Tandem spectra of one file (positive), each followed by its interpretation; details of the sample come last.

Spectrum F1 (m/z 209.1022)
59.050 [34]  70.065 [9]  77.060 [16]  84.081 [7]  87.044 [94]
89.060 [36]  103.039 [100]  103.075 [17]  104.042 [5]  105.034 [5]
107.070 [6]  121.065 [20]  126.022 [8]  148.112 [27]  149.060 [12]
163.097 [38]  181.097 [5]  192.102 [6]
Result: The ion is C8H17O6+. Confidence 0.97. Observed at 38 s.
Fragment ions: 59.050 C3H7O+; 77.060 C3H9O2+; 87.044 C4H7O2+; 89.060 C4H9O2+; 103.039 C4H7O3+; 103.075 C5H11O2+; 105.034 C7H5O+; 107.070 C4H11O3+; 163.097 C7H15O4+ loss of CH2O2

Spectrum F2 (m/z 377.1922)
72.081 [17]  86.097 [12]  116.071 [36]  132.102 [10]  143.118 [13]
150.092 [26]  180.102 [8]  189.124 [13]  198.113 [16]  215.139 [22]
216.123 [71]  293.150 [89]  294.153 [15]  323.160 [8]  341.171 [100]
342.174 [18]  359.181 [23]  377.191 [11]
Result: Likely formula C16H28N2O8 ([M+H]+, ion C16H29N2O8+). Likely class: Carboxylic acids and derivatives. Confidence 0.89. Observed at 39 s.
Fragment ions: 72.081 C4H10N+; 86.097 C5H12N+; 116.071 C5H10NO2+; 132.102 C6H14NO2+; 143.118 C7H15N2O+; 150.092 C9H12NO+; 180.102 C10H14NO2+; 189.124 C8H17N2O3+; 198.113 C10H16NO3+; 215.139 C10H19N2O3+; 216.123 C10H18NO4+; 293.150 C15H21N2O4+ loss of CH8O4; 323.160 C16H23N2O5+ loss of 3 H2O; 341.171 C16H25N2O6+ loss of 2 H2O; 359.181 C16H27N2O7+ loss of H2O; 377.191 C16H29N2O8+ (precursor)
Candidates for C16H28N2O8 [M+H]+, with the chance of each: CC(C)C(NCC(=O)C(O)C(O)C(O)CO)C(=O)N1CCCC1C(=O)O (in silico), p=9%; CC(C)C(NCC1(O)OC(CO)C(O)C1O)C(=O)N1CCCC1C(=O)O (in silico), p=5%; other, p=86%

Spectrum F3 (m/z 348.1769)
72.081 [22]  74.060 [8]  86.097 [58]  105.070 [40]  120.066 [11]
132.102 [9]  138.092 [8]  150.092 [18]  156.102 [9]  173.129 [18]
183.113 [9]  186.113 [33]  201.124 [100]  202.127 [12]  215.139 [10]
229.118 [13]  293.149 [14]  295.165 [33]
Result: Likely formula C14H25N3O7 ([M+H]+, ion C14H26N3O7+). Confidence 0.97. Observed at 40 s.
Fragment ions: 72.081 C4H10N+; 74.060 C3H8NO+; 86.097 C5H12N+; 105.070 C8H9+; 120.066 C4H10NO3+; 132.102 C6H14NO2+; 138.092 C8H12NO+; 150.092 C9H12NO+; 156.102 C8H14NO2+; 173.129 C8H17N2O2+; 183.113 C9H15N2O2+; 186.113 C9H16NO3+; 201.124 C9H17N2O3+; 215.139 C10H19N2O3+; 229.118 C10H17N2O4+

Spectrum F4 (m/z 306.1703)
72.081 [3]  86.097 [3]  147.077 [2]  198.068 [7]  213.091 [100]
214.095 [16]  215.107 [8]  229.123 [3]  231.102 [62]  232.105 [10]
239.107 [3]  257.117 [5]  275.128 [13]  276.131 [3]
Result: The ion is C17H24NO4+. Confidence 0.99. Observed at 40 s.
Fragment ions: 213.091 C14H13O2+ loss of C3H11NO2; 215.107 C14H15O2+ loss of C3H9NO2; 231.102 C14H15O3+ loss of C3H9NO; 257.117 C16H17O3+ loss of CH7NO; 275.128 C16H19O4+ loss of CH5N

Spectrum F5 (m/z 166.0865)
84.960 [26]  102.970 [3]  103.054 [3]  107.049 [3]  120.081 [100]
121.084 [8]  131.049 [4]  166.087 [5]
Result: [M+H]+ of C9H11NO2. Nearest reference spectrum Phenylalanine, NC(Cc1ccccc1)C(=O)O; the fit is partial, so an isomer is as likely. Observed at 41 s.
Fragment ions: 103.054 C8H7+ loss of CH5NO2; 107.049 C7H7O+ loss of C2H5NO; 120.081 C8H10N+ loss of CH2O2; 131.049 C9H7O+ loss of H2O + NH3; 166.087 C9H12NO2+ (precursor)

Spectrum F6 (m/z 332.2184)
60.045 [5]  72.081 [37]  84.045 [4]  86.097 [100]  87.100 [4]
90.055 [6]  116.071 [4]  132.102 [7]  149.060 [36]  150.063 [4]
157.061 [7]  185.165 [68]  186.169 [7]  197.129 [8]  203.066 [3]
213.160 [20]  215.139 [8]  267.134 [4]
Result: Likely formula C15H29N3O5 ([M+H]+, ion C15H30N3O5+). Confidence 0.97. Observed at 42 s.
Fragment ions: 60.045 C2H6NO+; 72.081 C4H10N+; 86.097 C5H12N+; 90.055 C3H8NO2+; 132.102 C6H14NO2+; 149.060 C9H9O2+; 157.061 C6H9N2O3+; 185.165 C10H21N2O+; 197.129 C10H17N2O2+; 213.160 C11H21N2O2+; 215.139 C10H19N2O3+

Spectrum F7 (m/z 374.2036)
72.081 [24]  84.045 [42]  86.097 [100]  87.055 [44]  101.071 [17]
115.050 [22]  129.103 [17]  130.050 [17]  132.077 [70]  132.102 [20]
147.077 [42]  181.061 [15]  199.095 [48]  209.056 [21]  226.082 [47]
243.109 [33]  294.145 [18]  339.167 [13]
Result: Likely formula C15H27N5O6 ([M+H]+, ion C15H28N5O6+). Confidence 0.96. Observed at 44 s.
Fragment ions: 72.081 C4H10N+; 84.045 C4H6NO+; 86.097 C5H12N+; 87.055 C3H7N2O+; 101.071 C4H9N2O+; 115.050 C4H7N2O2+; 129.103 C6H13N2O+; 130.050 C5H8NO3+; 132.077 C4H10N3O2+; 132.102 C6H14NO2+; 147.077 C5H11N2O3+; 181.061 C8H9N2O3+; 199.095 C8H13N3O3+•; 226.082 C9H12N3O4+; 243.109 C9H15N4O4+; 294.145 C14H20N3O4+ loss of CH8N2O2; 339.167 C15H23N4O5+ loss of H2O + NH3
Candidates for C15H27N5O6 [M+H]+, with the chance of each: Asn-Gln-Ile, CCC(C)C(NC(=O)C(CCC(N)=O)NC(=O)C(N)CC(N)=O)C(=O)O, p=9%; Asn-Gln-Leu, CC(C)CC(NC(=O)C(CCC(N)=O)NC(=O)C(N)CC(N)=O)C(=O)O, p=7%; other, p=84%

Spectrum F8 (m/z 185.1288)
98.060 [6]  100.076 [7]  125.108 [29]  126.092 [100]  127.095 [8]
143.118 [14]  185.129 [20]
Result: The ion is C9H17N2O2+. Confidence 1.00. Observed at 45 s.
Fragment ions: 98.060 C5H8NO+ loss of C4H9NO; 100.076 C5H10NO+ loss of C4H7NO; 125.108 C7H13N2+ loss of C2H4O2; 126.092 C7H12NO+ loss of C2H5NO; 143.118 C7H15N2O+ loss of C2H2O; 185.129 C9H17N2O2+ (precursor)

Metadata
Organism: Homo sapiens
Mass spectrometer: Q Exactive
Study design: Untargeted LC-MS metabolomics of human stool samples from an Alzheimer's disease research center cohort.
Material: stool
Title: U19 Stanford ADRC Samples
